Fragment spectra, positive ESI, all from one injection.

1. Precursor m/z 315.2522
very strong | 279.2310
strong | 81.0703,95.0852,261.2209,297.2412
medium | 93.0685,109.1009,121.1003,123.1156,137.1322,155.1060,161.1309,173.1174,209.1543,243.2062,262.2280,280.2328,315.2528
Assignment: Composition C18H35O4+; not identified further. Estimated probability 1.00. Retention 5.8 min.
Fragment ions: 81.0703 C6H9+; 93.0685 C7H9+; 95.0852 C7H11+; 109.1009 C8H13+; 121.1003 C9H13+ (loss of C9H22O4); 123.1156 C9H15+ (loss of C9H20O4); 137.1322 C10H17+ (loss of C8H18O4); 155.1060 C9H15O2+ (loss of C9H20O2); 161.1309 C12H17+ (loss of C6H18O4); 173.1174 C9H17O3+ (loss of C9H18O); 261.2209 C18H29O+ (loss of 3 H2O); 279.2310 C18H31O2+ (loss of 2 H2O); 297.2412 C18H33O3+ (loss of H2O); 315.2528 precursor

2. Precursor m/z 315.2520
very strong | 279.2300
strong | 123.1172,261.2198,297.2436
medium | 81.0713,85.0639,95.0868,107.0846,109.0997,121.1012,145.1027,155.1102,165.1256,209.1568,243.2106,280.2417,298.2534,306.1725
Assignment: Composition C18H35O4+; not identified further. Another ion of the same compound would help confirm this. Estimated probability 0.94. Retention 5.8 min.
Fragment ions: 85.0639 C5H9O+; 107.0846 C8H11+; 109.0997 C8H13+; 121.1012 C9H13+ (loss of C9H22O4); 123.1172 C9H15+ (loss of C9H20O4); 243.2106 C18H27+ (loss of H8O4); 261.2198 C18H29O+ (loss of 3 H2O); 279.2300 C18H31O2+ (loss of 2 H2O)

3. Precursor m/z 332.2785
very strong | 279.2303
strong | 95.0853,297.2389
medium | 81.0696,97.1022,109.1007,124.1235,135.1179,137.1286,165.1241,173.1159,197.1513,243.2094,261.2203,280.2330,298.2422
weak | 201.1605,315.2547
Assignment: C18H38NO4+; most likely C18H34O4 as [M+NH4]+. No structure assigned. Estimated probability 0.93. Retention 5.8 min.
Fragment ions: 81.0696 C6H9+; 95.0853 C7H11+; 109.1007 C8H13+; 173.1159 C9H17O3+ (loss of C9H21NO); 243.2094 C18H27+ (loss of H11NO4); 261.2203 C18H29O+ (loss of H9NO3); 279.2303 C18H31O2+ (loss of 2 H2O + NH3)

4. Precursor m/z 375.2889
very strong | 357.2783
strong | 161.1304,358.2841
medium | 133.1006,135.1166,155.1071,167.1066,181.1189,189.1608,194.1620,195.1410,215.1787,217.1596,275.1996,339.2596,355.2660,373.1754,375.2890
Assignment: Composition C24H39O3+; not identified further. Estimated probability 1.00. Retention 5.5 min.
Fragment ions: 133.1006 C10H13+; 135.1166 C10H15+; 167.1066 C10H15O2+; 215.1787 C16H23+ (loss of C8H16O3); 275.1996 C18H27O2+ (loss of C6H12O); 357.2783 C24H37O2+ (loss of H2O); 375.2890 precursor

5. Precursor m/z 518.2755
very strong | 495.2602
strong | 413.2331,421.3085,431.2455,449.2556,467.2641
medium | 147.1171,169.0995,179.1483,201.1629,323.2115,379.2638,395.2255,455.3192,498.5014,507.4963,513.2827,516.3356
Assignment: No annotation. Retention 5.9 min.

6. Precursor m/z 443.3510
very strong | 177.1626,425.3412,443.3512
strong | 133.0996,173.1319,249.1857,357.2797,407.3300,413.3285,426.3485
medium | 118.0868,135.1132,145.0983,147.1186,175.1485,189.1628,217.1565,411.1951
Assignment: Composition C29H47O3+; not identified further. Estimated probability 1.00. Retention 6.4 min.
Fragment ions: 133.0996 C10H13+; 173.1319 C13H17+; 177.1626 C13H21+; 189.1628 C14H21+; 217.1565 C15H21O+; 407.3300 C29H43O+ (loss of 2 H2O); 425.3412 C29H45O2+ (loss of H2O); 426.3485 C29H46O2+•; 443.3512 precursor

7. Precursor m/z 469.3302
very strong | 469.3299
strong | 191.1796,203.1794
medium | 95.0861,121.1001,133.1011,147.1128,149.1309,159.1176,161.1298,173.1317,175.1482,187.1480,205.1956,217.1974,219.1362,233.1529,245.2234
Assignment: Composition C30H45O4+; not identified further. Estimated probability 1.00. Retention 5.9 min.
Fragment ions: 121.1001 C9H13+; 133.1011 C10H13+; 149.1309 C11H17+; 173.1317 C13H17+; 175.1482 C13H19+; 187.1480 C14H19+; 191.1796 C14H23+; 203.1794 C15H23+; 219.1362 C14H19O2+; 233.1529 C15H21O2+; 469.3299 precursor

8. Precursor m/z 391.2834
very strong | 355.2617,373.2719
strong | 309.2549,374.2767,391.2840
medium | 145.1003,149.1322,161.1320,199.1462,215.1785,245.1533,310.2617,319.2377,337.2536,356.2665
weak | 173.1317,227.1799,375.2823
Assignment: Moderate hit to 12-Ketolithocholic acid, CC(CCC(=O)O)C1CCC2C3CCC4CC(O)CCC4(C)C3CC(=O)C12C; C24H38O4 as [M+H]+. The formula is firmer than the structure. Retention 5.9 min.
Fragment ions: 145.1003 C11H13+; 149.1322 C11H17+; 161.1320 C12H17+; 199.1462 C15H19+ (loss of C9H20O4); 215.1785 C16H23+ (loss of C8H16O4); 245.1533 C16H21O2+ (loss of C8H18O2); 309.2549 C23H33+ (loss of CH6O4); 355.2617 C24H35O2+ (loss of 2 H2O); 373.2719 C24H37O3+ (loss of H2O); 391.2840 precursor

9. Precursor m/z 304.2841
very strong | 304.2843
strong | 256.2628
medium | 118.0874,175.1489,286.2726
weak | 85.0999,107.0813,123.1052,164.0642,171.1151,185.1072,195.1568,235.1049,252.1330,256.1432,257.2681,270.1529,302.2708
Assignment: Composition C17H38NO3+; not identified further. Estimated probability 0.90. Retention 5.9 min.
Fragment ions: 85.0999 C6H13+; 256.2628 C16H34NO+ (loss of CH4O2); 286.2726 C17H36NO2+ (loss of H2O); 304.2843 precursor

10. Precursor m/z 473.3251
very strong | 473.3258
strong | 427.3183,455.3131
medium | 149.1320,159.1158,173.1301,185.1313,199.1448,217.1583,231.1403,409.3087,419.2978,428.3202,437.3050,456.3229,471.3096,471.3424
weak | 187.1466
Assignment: Composition C29H45O5+; not identified further. Estimated probability 1.00. Retention 5.7 min.
Fragment ions: 149.1320 C11H17+; 159.1158 C12H15+; 185.1313 C14H17+; 187.1466 C14H19+; 217.1583 C15H21O+; 409.3087 C28H41O2+ (loss of CH2O2 + H2O); 427.3183 C28H43O3+ (loss of CH2O2); 437.3050 C29H41O3+ (loss of 2 H2O); 455.3131 C29H43O4+ (loss of H2O); 456.3229 C29H44O4+•; 473.3258 precursor

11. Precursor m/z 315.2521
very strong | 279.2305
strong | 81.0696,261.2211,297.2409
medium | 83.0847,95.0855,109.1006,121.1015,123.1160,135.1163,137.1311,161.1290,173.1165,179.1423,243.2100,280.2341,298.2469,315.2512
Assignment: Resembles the [M+H-H2O]+ spectrum of 1beta,3alpha,7alpha-Trihydroxy-5beta-cholan-24-oic Acid (CC(CCC(=O)O)C1CCC2C3C(O)CC4CC(O)CC(O)C4(C)C3CCC12C, m/z 391.2843); the precursor differs by -C6H4. That gives C18H35O4+. Treat the relationship as a lead only. Retention 5.8 min.
Fragment ions: 81.0696 C6H9+; 83.0847 C6H11+; 95.0855 C7H11+; 109.1006 C8H13+; 121.1015 C9H13+ (loss of C9H22O4); 123.1160 C9H15+ (loss of C9H20O4); 135.1163 C10H15+ (loss of C8H20O4); 137.1311 C10H17+ (loss of C8H18O4); 243.2100 C18H27+ (loss of H8O4); 261.2211 C18H29O+ (loss of 3 H2O); 279.2305 C18H31O2+ (loss of 2 H2O); 297.2409 C18H33O3+ (loss of H2O); 315.2512 precursor

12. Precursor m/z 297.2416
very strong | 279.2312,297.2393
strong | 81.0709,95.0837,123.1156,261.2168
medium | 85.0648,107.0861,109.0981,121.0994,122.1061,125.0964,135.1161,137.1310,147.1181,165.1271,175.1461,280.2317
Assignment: Composition C18H33O3+; not identified further. Possibly formed in the source. Estimated probability 1.00. Retention 5.8 min.
Fragment ions: 85.0648 C5H9O+; 123.1156 C9H15+ (loss of C9H18O3); 125.0964 C8H13O+ (loss of C10H20O2); 135.1161 C10H15+ (loss of C8H18O3); 137.1310 C10H17+ (loss of C8H16O3); 165.1271 C11H17O+ (loss of C7H16O2); 279.2312 C18H31O2+ (loss of H2O); 297.2393 precursor

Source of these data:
Source: Mus musculus
MS platform: maXis
Preparation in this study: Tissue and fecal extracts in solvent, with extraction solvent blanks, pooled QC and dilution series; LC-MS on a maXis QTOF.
Run details: treatment: control with PIC; material: feces
Data set: CalTech murine model autism study
